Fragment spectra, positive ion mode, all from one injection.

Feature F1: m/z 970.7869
63.8989;6
85.0680;20
93.0659;6
105.0746;35
117.0624;6
123.1154;15
171.1223;9
180.1910;6
269.2175;12
313.3092;6 <C20H41O2+>
313.9512;7
337.2578;15 <C17H37O6+>
390.2353;11
479.7604;7
513.4037;7
623.5074;54
624.5010;8
625.5215;41 <C44H67NO+•>
649.5179;100 <C43H69O4+>
662.0811;6
665.6475;8
673.5107;8
688.4860;6
732.0335;6
806.5862;6
813.1964;7
939.9003;7
953.7930;7
Annotation: Composition C63H104NO6+; not identified further. Class: Glycerolipids. It comes off at 582 s.

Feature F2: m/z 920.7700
94.8795;9
95.0879;27
107.0834;11
121.0962;29
131.0832;15
133.1079;19
201.1749;9
203.1717;10
221.0861;9
243.2123;34
258.0917;19
265.2572;10
285.2197;23 <C20H29O+>
287.2405;19
297.2513;13
337.2809;21
339.2864;8
347.2277;7
573.4832;21
596.9474;11
598.5152;12
599.4975;100
601.5301;7 <C43H69O+>
620.4031;8
623.5025;39 <C41H67O4+>
625.5181;29 <C41H69O4+>
625.5840;8
920.7751;9 <C59H102NO6+ (precursor)>
Annotation: triacylglycerol; TG 56:8; C59H98O6; [M+NH4]+. It comes off at 584 s.

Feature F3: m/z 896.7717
107.0887;13
111.1231;4
135.1128;4
137.1268;5
234.1494;7
261.2256;4
263.2383;5
398.3016;7
544.9568;3
549.4855;3
551.4965;5
573.4648;3
575.5033;7 <C37H67O4+>
576.5011;5
577.5165;3
597.4592;5
598.4772;5
599.5024;100 <C39H67O4+>
599.7996;3
600.4963;13 <C38H66NO4+>
601.0643;3
601.5123;11
617.5207;8
622.4839;3
625.5241;5
641.5153;4
879.7441;15 <C57H99O6+ (NH3 lost)>
896.7618;5 <C57H102NO6+ (precursor)>
Annotation: triacylglycerol; TG 54:6; C57H98O6; [M+NH4]+. It comes off at 587 s.

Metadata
Organism: Rattus norvegicus
Study design: Rats were fed diets differing in starch type (control amylopectin starch, high-amylose resistant starch, whole grain waxy flour, whole grain high-amylose flour). Plasma metabolites, especially indoles and bile salts that gut microbiota may modify, were profiled by mass spectrometry.
Treatment: resistant starch (high-amylose starch)
Material: plasma
Group: pooled sample per diet group
Method: lipidomics CSH MS/MS positive
Title: Metabolomics Workbench ST000343 - GNPS - Modification of metabolites by gut microbiota in response to diet
Tags: Metabolomics Workbench, ST000343, Case-Control (3 groups)
